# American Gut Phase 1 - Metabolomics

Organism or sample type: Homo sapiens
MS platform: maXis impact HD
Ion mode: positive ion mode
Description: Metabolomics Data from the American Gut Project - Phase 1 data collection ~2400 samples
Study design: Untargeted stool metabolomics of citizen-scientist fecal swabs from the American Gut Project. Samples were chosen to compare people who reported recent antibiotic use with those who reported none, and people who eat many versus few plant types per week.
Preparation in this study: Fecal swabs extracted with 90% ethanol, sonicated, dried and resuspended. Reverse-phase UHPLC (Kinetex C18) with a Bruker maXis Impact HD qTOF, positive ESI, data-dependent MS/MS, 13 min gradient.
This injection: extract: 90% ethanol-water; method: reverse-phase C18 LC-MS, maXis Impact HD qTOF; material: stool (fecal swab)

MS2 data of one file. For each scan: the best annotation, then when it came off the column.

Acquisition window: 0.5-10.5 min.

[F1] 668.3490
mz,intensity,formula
668.3470,100,C30H54NO15+ precursor
665.4189,5,
665.3384,4,
652.3365,9,
652.3056,7,
652.2639,4,
651.3204,39,C30H51O15+ loss of NH3
637.4055,4,
621.9565,6,
516.3705,4,
504.2421,4,C23H38NO11+
497.2136,4,
369.1468,4,
345.1360,4,
330.0925,5,
301.1161,5,
289.1035,4,
281.1005,9,C14H17O6+
238.0806,9,
237.0748,34,C12H13O5+
227.0824,5,
221.1339,7,
194.0565,8,C10H10O4+•
193.0491,77,C10H9O4+
177.1108,13,C8H17O4+
149.0275,11,
133.0845,20,
89.0591,13,C4H9O2+
[F2] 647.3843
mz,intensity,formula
647.3791,22,C29H59O15+ precursor
644.3324,8,
644.0131,8,
634.3004,7,
631.2468,6,
628.4050,12,
557.5920,8,
491.0233,7,
461.1996,9,
446.4826,8,
310.1349,7,
291.0251,7,
273.0426,6,
271.1461,11,C21H19+
267.1191,11,
256.0609,12,
233.1344,13,
221.1335,7,
204.0957,12,
194.0873,9,
177.1093,20,
149.0724,7,
142.0869,7,
133.0867,36,
131.0667,15,
101.0585,100,C5H9O2+
89.0594,23,C4H9O2+
81.0691,7,C6H9+
[F3] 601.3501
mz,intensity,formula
601.3497,3,C30H53N2O8S+ precursor
521.3937,2,
505.3925,10,
504.3879,21,
503.3840,100,C30H51N2O4+ loss of H2O4S
486.3773,10,
485.3730,32,C27H53N2O3S+
339.2637,3,
321.2579,5,
301.1616,4,
287.1357,2,
245.1892,2,
239.1194,2,
215.1786,3,
211.1451,2,
188.0979,2,
180.1031,2,
177.1110,4,
166.0906,2,
161.1315,2,
147.1145,4,
133.0854,5,
131.0676,3,
130.0858,8,C6H12NO2+
119.0795,2,
95.0673,2,
89.0588,7,
84.0816,3,
[F4] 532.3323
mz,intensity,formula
532.3328,86,C23H50NO12+ precursor
530.2734,4,
516.9639,3,
516.3083,13,
516.1695,5,
515.3036,39,C23H47O12+ loss of NH3
512.2689,3,
479.1248,3,
453.1394,3,
437.2343,4,C20H37O10+ loss of C3H13NO2
421.1638,17,
373.1492,4,
371.2322,4,
363.1614,7,
353.2147,3,
345.1328,3,
321.1866,3,
233.1395,14,C14H19NO2+•
232.1048,3,
211.1297,3,
177.1081,8,
145.0880,4,
133.0874,16,C9H11N+•
103.0385,3,
102.0609,6,
101.0589,100,C5H9O2+
89.0583,8,
87.0420,4,
[F5] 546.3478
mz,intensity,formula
546.3457,77,C24H52NO12+ precursor
544.8392,6,
530.3411,6,
529.3231,23,C24H49O12+ loss of NH3
513.2291,6,
507.1568,9,
499.9957,7,
448.9864,6,
409.2336,5,
383.7097,6,
321.1176,5,
301.1023,6,
289.1330,7,
286.9196,5,
254.1378,7,C13H20NO4+
247.1496,7,
221.1399,8,
201.1074,5,
177.1122,7,C8H17O4+
156.0738,7,
134.0895,7,
133.0839,14,
117.0825,5,
116.0771,11,
115.0746,100,C6H11O2+
99.0838,7,
89.0612,21,
87.0446,11,C4H7O2+
[F6] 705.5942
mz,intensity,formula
705.5893,16,C39H82N2O6P+ precursor
703.5793,26,
703.4877,2,
563.4963,5,
363.1980,3,
185.0745,9,
184.0736,100,C5H15NO4P+
124.9988,5,
109.0989,2,
[F7] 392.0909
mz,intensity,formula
392.0906,100,C17H18N3O6S+ precursor
374.0785,8,C17H16N3O5S+ loss of H2O
350.1000,4,
348.1008,34,C16H18N3O4S+ loss of CO2
328.1204,4,
311.1190,5,
310.1167,40,C17H16N3O3+ loss of H2O3S
295.0948,11,C16H13N3O3+•
294.0806,4,
284.1389,44,C16H18N3O2+
280.0673,5,
269.1186,11,
267.0934,4,C16H15N2S+
235.1210,4,C16H15N2+
200.0351,12,
195.0229,13,
181.0748,6,C12H9N2+
180.0671,27,C12H8N2+•
167.0263,5,C7H7N2OS+
164.0727,4,
154.0895,10,
152.0693,16,C8H10NO2+
149.0705,25,C8H9N2O+
137.0839,26,C8H11NO+•
136.0731,12,
134.0482,5,
132.0413,4,
98.8786,4,
[F8] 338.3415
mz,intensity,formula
338.3411,100,C22H44NO+ precursor
322.3149,5,
321.3160,14,C22H41O+ loss of NH3
304.3074,3,
303.3022,8,C22H39+ loss of H2O + NH3
268.2582,2,
254.2496,2,
221.2270,2,C16H29+
212.1967,2,
191.1796,3,
184.1727,2,
177.1650,2,
170.1506,2,
163.1474,2,C12H19+
149.1377,2,
142.1213,2,C8H16NO+
139.1116,4,C9H15O+
137.1323,3,C10H17+
128.1070,3,C7H14NO+
114.0905,6,C6H12NO+
111.1157,4,C8H15+
109.1016,2,C8H13+
100.0746,2,C5H10NO+
97.1001,6,C7H13+
95.0847,6,C7H11+
85.1006,2,C6H13+
83.0859,7,C6H11+
81.0689,2,C6H9+
[F9] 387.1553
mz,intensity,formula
387.1545,100,C20H23N2O6+ precursor
371.2313,4,
347.1157,2,
346.1125,14,
345.1088,74,C17H17N2O6+ loss of C3H6
328.1040,2,
327.0983,19,C17H15N2O5+ loss of C3H8O
311.1472,2,
301.1180,3,
288.1071,6,
287.1010,24,C15H15N2O4+
269.0927,6,C15H13N2O3+
252.0847,3,
251.0826,24,
244.1130,2,
243.1138,19,
226.0860,4,C14H12NO2+
225.1044,8,
223.0874,4,
200.1260,3,
199.1228,19,C13H15N2+
196.0795,3,
195.0916,3,C13H11N2+
182.0971,6,
143.0728,2,
133.0849,2,
117.0913,2,
[F10] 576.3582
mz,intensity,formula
576.3592,100,C25H54NO13+ precursor
561.3420,2,
560.3354,12,
559.3329,38,C25H51O13+ loss of NH3
556.2904,3,
471.2746,1,
407.1716,1,
353.2169,2,
323.1570,2,
277.1685,4,
265.1592,2,
239.1445,2,
233.1366,4,C11H21O5+
221.1371,4,C10H21O5+
199.1023,2,
177.1115,2,
133.0851,15,C6H13O3+
107.0698,3,
102.0635,5,
101.0589,66,C5H9O2+
89.0598,9,C4H9O2+
[F11] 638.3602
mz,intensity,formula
638.3605,33,C26H56NO16+ precursor
636.4226,3,
538.1813,4,
525.2985,3,
481.2656,11,
468.1803,3,
461.2953,3,
460.2828,24,
459.2811,100,
453.2019,4,
437.2238,3,
434.2320,4,
372.2256,13,
372.1911,3,
371.2263,50,C16H35O9+
271.0308,14,C10H9NO8+•
228.1058,4,C7H18NO7+
227.1057,28,C15H15O2+
221.1381,8,C10H21O5+
213.9826,3,
205.0938,4,
187.0789,4,
177.1124,11,C8H17O4+
175.0953,3,
156.0114,11,
133.0856,46,C6H13O3+
89.0594,38,C4H9O2+
87.0437,4,

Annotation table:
F1 (668.3490): Likely formula C30H50O15 ([M+NH4]+, ion C30H54NO15+). Class: Benzene and substituted derivatives. (p = 0.91). tR 230 s.
F2 (647.3843): Ion formula C29H59O15+; adduct and structure open. This ion alone may not settle the call. tR 226 s.
F3 (601.3501): Likely formula C30H52N2O8S ([M+H]+, ion C30H53N2O8S+). Class: Steroids and steroid derivatives. (p = 0.96). tR 248 s.
F4 (532.3323): Ion formula C23H50NO12+; adduct and structure open. (p = 0.96). tR 216 s.
Chance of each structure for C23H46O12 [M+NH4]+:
15% CCOC(=O)CCOCCOCCOCCOCCOCCOCCOCCOCCOCCO
11% OCCOCCOCCOCCOCCOCCOCCOCCOCCOCCOCC1CO1
74% none of these
F5 (546.3478): Ion formula C24H52NO12+; adduct and structure open. (p = 0.95). tR 232 s.
F6 (705.5942): [M+H]+ of SM 34:0;O2, C39H81N2O6P (rule-based lipid annotation). tR 367 s.
F7 (392.0909): Likely formula C17H17N3O6S ([M+H]+, ion C17H18N3O6S+). Class: Benzimidazoles. tR 188 s.
Chance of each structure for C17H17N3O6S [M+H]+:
7% COc1ccc2nc(S(=O)(=O)Cc3ncc(C(=O)O)c(OC)c3C)[nH]c2c1 (in silico)
4% COc1ccc2nc(S(=O)(=O)Cc3ncc(C)c(OC)c3C(=O)O)[nH]c2c1 (in silico)
89% none of these
F8 (338.3415): Likely formula C22H43NO ([M+H]+, ion C22H44NO+). tR 505 s.
F9 (387.1553): Likely formula C20H22N2O6 ([M+H]+, ion C20H23N2O6+). Class: Benzene and substituted derivatives. tR 233 s.
F10 (576.3582): Likely formula C25H50O13 ([M+NH4]+, ion C25H54NO13+). tR 218 s.
Chance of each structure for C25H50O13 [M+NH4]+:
15% CCC(=O)OCCOCCOCCOCCOCCOCCOCCOCCOCCOCCOCCO (in silico)
8% CCOC(=O)CCOCCOCCOCCOCCOCCOCCOCCOCCOCCOCCO
77% none of these
F11 (638.3602): Ion formula C26H56NO16+; adduct and structure open. Class: Organooxygen compounds. (p = 0.97). tR 169 s.
